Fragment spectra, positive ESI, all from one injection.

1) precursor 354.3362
strong (>30%): 57.0703 [C4H9+] 69.0702 [C5H9+] 73.0286 [C3H5O2+] 81.0699 [C6H9+] 83.0856 [C6H11+] 89.0597 95.0854 [C7H11+] 97.1011 [C7H13+] 109.1010 [C8H13+] 308.9001
Assignment: Ion formula C22H44NO2+; adduct and structure open. Elutes at 5.4 min.

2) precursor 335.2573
strong (>30%): 165.1274 [C11H17O+] 335.2576 [C21H35O3+ precursor]
medium (5-30%): 71.0858 [C5H11+] 81.0700 [C6H9+] 93.0699 [C7H9+] 95.0855 [C7H11+] 99.0804 [C6H11O+] 107.0855 [C8H11+] 119.0856 [C9H11+] 317.2473 [C21H33O2+ loss of H2O]
Assignment: Likely formula C21H34O3 ([M+H]+, ion C21H35O3+). Elutes at 5.5 min.

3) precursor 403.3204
strong (>30%): 149.1324 [C11H17+] 163.1481 [C12H19+] 191.1794 [C14H23+]
medium (5-30%): 81.0700 [C6H9+] 95.0855 [C7H11+] 107.0855 [C8H11+] 109.1013 [C8H13+] 121.1012 [C9H13+] 135.1167 [C10H15+] 403.3210 [C26H43O3+ precursor]
Assignment: Ion formula C26H43O3+; adduct and structure open. Elutes at 5.5 min.

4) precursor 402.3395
strong (>30%): 108.0477 [C3H10NOS+] 338.3412 [C22H44NO+ loss of CH4OS]
medium (5-30%): 95.0853 [C7H11+] 109.1005 [C8H13+] 135.0804 [C9H11O+] 339.3445 402.3385 [C23H48NO2S+ precursor]
Assignment: Likely formula C23H47NO2S ([M+H]+, ion C23H48NO2S+). Likely class: Prenol lipids. Elutes at 5.5 min.
Chance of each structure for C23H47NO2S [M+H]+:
- sinulasulfoxide, CC(C)CCCC(C)CCCC(C)CCCC(C)CC(=O)NCC[S+](C)[O-]: 0.49
- other: 0.51

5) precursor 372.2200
strong (>30%): 73.0286 [C3H5O2+] 89.0597 [C4H9O2+] 133.0858 [C6H13O3+]
medium (5-30%): 177.1122 [C8H17O4+] 327.2008 [C14H31O8+ loss of CH3NO] 355.1949 [C15H31O9+ loss of NH3]
Assignment: Likely formula C15H30O9 ([M+NH4]+, ion C15H34NO9+). Likely class: Carboxylic acids and derivatives. Elutes at 5.5 min.
Chance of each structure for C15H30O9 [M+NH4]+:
- O=COCCOCCOCCOCCOCCOCCOCCO (in silico): 0.22
- O=C(O)CCOCCOCCOCCOCCOCCOCCO: 0.05
- other: 0.73

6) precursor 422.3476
strong (>30%): 57.0703 [C4H9+] 71.0858 [C5H11+] 73.0287 [C3H5O2+] 89.0597 133.0858 195.1226 [C8H19O5+]
medium (5-30%): 85.1014 [C6H13+] 112.9996 223.1179 [C9H19O6+] 377.3255 [C21H45O5+ loss of CH3NO]
Assignment: Likely formula C22H44O6 ([M+NH4]+, ion C22H48NO6+). Likely class: Carboxylic acids and derivatives. Elutes at 5.6 min.
Chance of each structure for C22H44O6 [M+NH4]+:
- CCCCCCCCCCCCCOCCOCCOCCOCCOC=O (in silico): 0.20
- other: 0.80

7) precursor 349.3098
strong (>30%): 95.0855 [C7H11+] 109.1011 [C8H13+] 121.1011 [C9H13+] 149.1324 [C11H17+] 163.1480 [C12H19+] 191.1792 [C14H23+] 331.2989 [C23H39O+ loss of H2O]
medium (5-30%): 81.0698 [C6H9+] 123.1167 [C9H15+] 135.1167 [C10H15+]
Assignment: Ion formula C23H41O2+; adduct and structure open. Elutes at 5.6 min.

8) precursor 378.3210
strong (>30%): 57.0703 [C4H9+] 73.0286 [C3H5O2+] 89.0597 155.0104
medium (5-30%): 71.0857 [C5H11+] 85.1015 [C6H13+] 98.9842 151.0963 [C6H15O4+] 156.1380 [C9H18NO+] 179.0920 [C7H15O5+]
Assignment: Likely formula C20H40O5 ([M+NH4]+, ion C20H44NO5+). Elutes at 5.6 min.
Chance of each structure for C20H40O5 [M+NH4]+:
- CCCCCCCCCCCCCOCCOCCOCCOC=O (in silico): 0.17
- other: 0.83

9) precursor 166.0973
strong (>30%): 124.0869 [C6H10N3+ loss of C2H2O] 166.0973 [C8H12N3O+ precursor]
medium (5-30%): 83.0604 [C4H7N2+ loss of C4H5NO] 84.0444 [C4H6NO+ loss of C4H6N2] 125.0709 [C6H9N2O+ loss of C2H3N] 125.0820 148.0867 [C8H10N3+ loss of H2O]
weak (<5%): 107.0603 [C6H7N2+ loss of C2H5NO] 149.0715 [C8H9N2O+ loss of NH3]
Assignment: Ion formula C8H12N3O+; adduct and structure open. Elutes at 5.6 min.

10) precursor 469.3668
strong (>30%): 123.0440 [C7H7O2+] 149.1325 [C11H17+] 163.1481 [C12H19+] 191.1793 [C14H23+] 451.3565 [C31H47O2+ loss of H2O]
medium (5-30%): 95.0855 [C7H11+] 109.1012 [C8H13+] 123.1168 [C9H15+] 163.0751 [C10H11O2+] 437.2398
Assignment: Likely formula C31H48O3 ([M+H]+, ion C31H49O3+). Likely class: Prenol lipids. Elutes at 5.6 min.
Chance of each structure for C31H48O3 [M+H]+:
- CC(=CCc1cc(O)ccc1O)CCCC(C)C(O)CC1C(C)=CCC2C(C)(C)CCCC12C: 0.11
- CC(C)=CCCC(C)=CCCC(C)=CCCC(C)=CCCC(C)(O)CCc1cccc(O)c1O: 0.06
- CC(C)=CCCC(C)=CCCC(C)=CCCC(C)=CCCC(C)(O)CCc1ccc(O)c(O)c1: 0.04
- other: 0.79

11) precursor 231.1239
strong (>30%): 231.1232 [C12H15N4O+ precursor]
medium (5-30%): 97.1011 107.0602 [C6H7N2+] 148.0868 [C8H10N3+ loss of C4H5NO] 149.0592 [C7H7N3O+•] 149.0706 [C8H9N2O+ loss of C4H6N2] 150.0659 [C7H8N3O+ loss of C5H7N] 189.1135 [C10H13N4+ loss of C2H2O] 190.0970 [C10H12N3O+ loss of C2H3N]
weak (<5%): 123.0435 [C5H5N3O+•]
Assignment: Ion formula C12H15N4O+; adduct and structure open. Elutes at 5.7 min.

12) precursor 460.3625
strong (>30%): 73.0286 [C3H5O2+] 89.0597 133.0857 156.0654 [C7H10NO3+] 204.0866 [C8H14NO5+]
medium (5-30%): 142.0504 [C6H8NO3+] 144.0656 [C6H10NO3+] 172.0604 [C7H10NO4+] 177.1117 442.3518 [C25H48NO5+ loss of H2O]
Assignment: Best ion formula, uncertain: C25H50NO6+. Elutes at 5.7 min.

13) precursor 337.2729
strong (>30%): 337.2733 [C21H37O3+ precursor]
medium (5-30%): 71.0858 [C5H11+] 81.0699 [C6H9+] 93.0698 [C7H9+] 95.0854 [C7H11+] 99.0804 [C6H11O+] 107.0854 [C8H11+] 165.1270 [C11H17O+] 221.1899 [C15H25O+] 319.2626 [C21H35O2+ loss of H2O]
Assignment: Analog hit: FA 18:2;O | [M+H-H2O]+ | delta +58.0419 | +C3H6O. Ion formula C21H37O3+. The formula is firmer than the structure. Elutes at 5.7 min.

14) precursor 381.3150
strong (>30%): 69.0701 [C5H9+] 111.1168 [C8H15+]
medium (5-30%): 81.0700 [C6H9+] 109.1011 [C8H13+] 199.1478 [C15H19+] 211.1486 [C16H19+] 251.1789 [C19H23+] 269.1896 [C19H25O+] 363.3040 [C27H39+ loss of H2O] 381.3144 [C27H41O+ precursor]
Assignment: Ion formula C27H41O+; adduct and structure open. Likely class: Steroids and steroid derivatives. Elutes at 5.7 min.

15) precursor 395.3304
strong (>30%): 69.0702 [C5H9+] 81.0700 [C6H9+] 95.0855 [C7H11+] 109.1012 [C8H13+] 185.1327 [C14H17+] 199.1481 [C15H19+] 211.1481 [C16H19+] 225.1638 [C17H21+] 377.3206 [C28H41+ loss of H2O] 395.3316 [C28H43O+ precursor]
Assignment: Ion formula C28H43O+; adduct and structure open. Likely class: Steroids and steroid derivatives. Elutes at 5.7 min.

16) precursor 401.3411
strong (>30%): 383.3312 [C27H43O+ loss of H2O]
medium (5-30%): 81.0700 [C6H9+] 95.0855 [C7H11+] 97.0648 [C6H9O+] 109.1011 [C8H13+] 133.1012 [C10H13+] 157.1012 [C12H13+] 365.3210 [C27H41+ loss of 2 H2O] 384.3340 401.3411 [C27H45O2+ precursor]
Assignment: Ion formula C27H45O2+; adduct and structure open. Likely class: Steroids and steroid derivatives. Elutes at 5.7 min.

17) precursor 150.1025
strong (>30%): 109.0760 [C6H9N2+ loss of C2H3N] 150.1024 [C8H12N3+ precursor]
medium (5-30%): 68.0497 [C4H6N+ loss of C4H6N2] 87.0041 89.0597 110.0600 110.0840 123.0915 [C7H11N2+ loss of HCN] 133.0762 [C8H9N2+ loss of NH3] 134.0709 [C7H8N3+ loss of CH4]
Assignment: Ion formula C8H12N3+; adduct and structure open. Elutes at 5.8 min.

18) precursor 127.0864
strong (>30%): 59.0608 [C2H7N2+ loss of C4H4O] 85.0397 [C3H5N2O+ loss of C3H6] 85.0761 [C4H9N2+ loss of C2H2O] 127.0865 [C6H11N2O+ precursor]
medium (5-30%): 68.0497 [C4H6N+ loss of C2H5NO] 69.0338 [C4H5O+ loss of C2H6N2] 86.0602 [C4H8NO+ loss of C2H3N] 99.0917 [C5H11N2+ loss of CO] 109.0284 110.0601 [C6H8NO+ loss of NH3]
Assignment: Ion formula C6H11N2O+; adduct and structure open. Elutes at 5.8 min.

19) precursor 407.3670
strong (>30%): 69.0702 [C5H9+] 81.0701 [C6H9+] 95.0855 [C7H11+] 107.0857 [C8H11+] 109.1012 [C8H13+] 121.1011 [C9H13+] 123.1170 [C9H15+] 135.1167 [C10H15+] 149.1321 [C11H17+] 407.3679 [C30H47+ precursor]
Assignment: Ion formula C30H47+; adduct and structure open. Elutes at 5.9 min.

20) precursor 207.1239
strong (>30%): 165.1135 [C8H13N4+ loss of C2H2O] 166.0974 [C8H12N3O+ loss of C2H3N] 207.1246 [C10H15N4O+ precursor]
medium (5-30%): 80.9480 83.0605 [C4H7N2+] 115.9640 124.0869 [C6H10N3+ loss of C4H5NO] 148.0868 [C8H10N3+ loss of C2H5NO] 149.0712 [C8H9N2O+ loss of C2H6N2] 190.0968 [C10H12N3O+ loss of NH3]
Assignment: Ion formula C10H15N4O+; adduct and structure open. Elutes at 5.9 min.

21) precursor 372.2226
strong (>30%): 73.0287 [C3H5O2+] 89.0597 [C4H9O2+] 133.0859 [C6H13O3+]
medium (5-30%): 177.1125 [C8H17O4+] 327.2016 [C14H31O8+ loss of CH3NO]
weak (<5%): 90.0629 205.1080 355.1965 [C15H31O9+ loss of NH3]
Assignment: Likely formula C15H30O9 ([M+NH4]+, ion C15H34NO9+). Likely class: Carboxylic acids and derivatives. Elutes at 5.9 min.
Chance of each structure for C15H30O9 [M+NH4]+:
- O=COCCOCCOCCOCCOCCOCCOCCO (in silico): 0.22
- O=C(O)CCOCCOCCOCCOCCOCCOCCO: 0.05
- other: 0.73

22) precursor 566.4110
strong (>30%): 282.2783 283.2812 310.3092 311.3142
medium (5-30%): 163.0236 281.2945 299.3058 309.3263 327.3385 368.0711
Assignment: No annotation. Elutes at 6.0 min.

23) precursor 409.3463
strong (>30%): 69.0702 [C5H9+] 81.0701 [C6H9+] 83.0855 [C6H11+] 95.0856 [C7H11+] 109.1013 [C8H13+] 197.1333 [C15H17+] 199.1474 [C15H19+] 211.1482 [C16H19+] 391.3355 [C29H43+ loss of H2O] 409.3483 [C29H45O+ precursor]
Assignment: Ion formula C29H45O+; adduct and structure open. Elutes at 6.0 min.

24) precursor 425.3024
strong (>30%): 75.0443 [C3H7O2+] 112.9998 [CH6O4P+]
medium (5-30%): 57.0340 [C3H5O+] 57.0703 [C4H9+] 71.0858 [C5H11+] 85.1012 [C6H13+]
weak (<5%): 97.1010 169.0256
Assignment: Likely formula C21H45O6P ([M+H]+, ion C21H46O6P+). Likely class: Glycerophospholipids. Elutes at 6.0 min.
Chance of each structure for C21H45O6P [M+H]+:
- CCCCCCCCCCCCCCCCCOCC(O)COP(=O)(O)OC (in silico): 0.15
- COP(=O)(O)OCC(O)COCCCCCCCCCCCCCCC(C)C (in silico): 0.03
- CCCCCCCC(C)CCCCCCCCOCC(O)COP(=O)(O)OC (in silico): 0.03
- other: 0.79

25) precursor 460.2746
strong (>30%): 73.0286 [C3H5O2+] 89.0597 [C4H9O2+] 133.0858 [C6H13O3+]
medium (5-30%): 109.1014 [C8H13+] 177.1120 [C8H17O4+] 415.2524 [C18H39O10+ loss of CH3NO]
weak (<5%): 123.1165 [C9H15+] 193.8789 303.7928 442.3357
Assignment: Likely formula C19H38O11 ([M+NH4]+, ion C19H42NO11+). Likely class: Carboxylic acids and derivatives. Elutes at 6.1 min.
Chance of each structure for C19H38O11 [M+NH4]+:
- O=COCCOCCOCCOCCOCCOCCOCCOCCOCCO (in silico): 0.21
- other: 0.79

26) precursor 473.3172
strong (>30%): 305.1292 [C17H22O3P+] 361.1926 [C21H30O3P+] 417.2548 [C25H38O3P+ loss of C4H8]
medium (5-30%): 249.0673 [C13H14O3P+] 362.1951 473.3191 [C29H46O3P+ precursor]
weak (<5%): 57.0704 [C4H9+] 306.1322
Assignment: Likely formula C29H45O3P ([M+H]+, ion C29H46O3P+). Likely class: Benzene and substituted derivatives. Elutes at 6.1 min.
Chance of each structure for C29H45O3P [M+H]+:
- CC(C)(C)c1ccc(OP(C)(=O)Oc2ccc(C(C)(C)C)cc2C(C)(C)C)c(C(C)(C)C)c1: 0.25
- bis(2,4-ditert-butylphenyl) methyl phosphite, COP(Oc1ccc(C(C)(C)C)cc1C(C)(C)C)Oc1ccc(C(C)(C)C)cc1C(C)(C)C: 0.14
- Cc1cc(C(C)(C)C)c(OP(O)Oc2ccc(C(C)(C)C)cc2C(C)(C)C)c(C(C)(C)C)c1: 0.11
- other: 0.50

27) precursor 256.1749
strong (>30%): 89.0597 [C4H9O2+ (*CCOCCO)] 133.0858 [C6H13O3+ (*CCOCCOCCO)] 239.1488 [C10H23O6+ loss of NH3]
medium (5-30%): 87.0444 [C4H7O2+] 151.0967 [C6H15O4+ (*OCCOCCOCCO)]
weak (<5%): 91.9296 147.1180
Assignment: C10H22O6, seen as [M+NH4]+; assigned to pentaethylene glycol, OCCOCCOCCOCCOCCO. Likely class: Organooxygen compounds. Elutes at 6.1 min.
Chance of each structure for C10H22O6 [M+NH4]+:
- pentaethylene glycol, OCCOCCOCCOCCOCCO: 0.91
- other: 0.09

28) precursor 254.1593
strong (>30%): 87.0441 [C4H7O2+]
medium (5-30%): 73.0286 [C3H5O2+] 131.0703 [C6H11O3+]
weak (<5%): 172.0865 219.1230 [C10H19O5+ loss of H2O + NH3]
Assignment: Ion formula C10H24NO6+; adduct and structure open. Elutes at 6.2 min.

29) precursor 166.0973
strong (>30%): 124.0869 [C6H10N3+ loss of C2H2O] 166.0974 [C8H12N3O+ precursor]
medium (5-30%): 84.0445 [C4H6NO+ loss of C4H6N2] 125.0708 [C6H9N2O+ loss of C2H3N] 125.0820 126.0661 [C5H8N3O+ loss of C3H4] 148.0866 [C8H10N3+ loss of H2O] 149.0709 [C8H9N2O+ loss of NH3]
weak (<5%): 83.0605 [C4H7N2+ loss of C4H5NO] 150.0662
Assignment: Ion formula C8H12N3O+; adduct and structure open. Elutes at 6.2 min.

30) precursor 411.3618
strong (>30%): 57.0703 [C4H9+] 71.0858 [C5H11+] 75.0443 81.0700 [C6H9+] 112.9998 197.1329 [C15H17+] 211.1477 [C16H19+] 225.1637 [C17H21+] 393.3517 [C29H45+ loss of H2O] 411.3620 [C29H47O+ precursor]
Assignment: Ion formula C29H47O+; adduct and structure open. Likely class: Steroids and steroid derivatives. Elutes at 6.2 min.

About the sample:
Source given for the study: environmental samples
MS platform: Q Exactive
Preparation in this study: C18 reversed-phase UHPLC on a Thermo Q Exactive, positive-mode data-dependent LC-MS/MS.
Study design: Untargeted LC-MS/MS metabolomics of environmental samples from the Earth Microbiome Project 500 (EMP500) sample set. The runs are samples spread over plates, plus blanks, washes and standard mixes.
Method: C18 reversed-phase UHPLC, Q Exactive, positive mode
Dataset: EMP 500 Metabolomics
Tags: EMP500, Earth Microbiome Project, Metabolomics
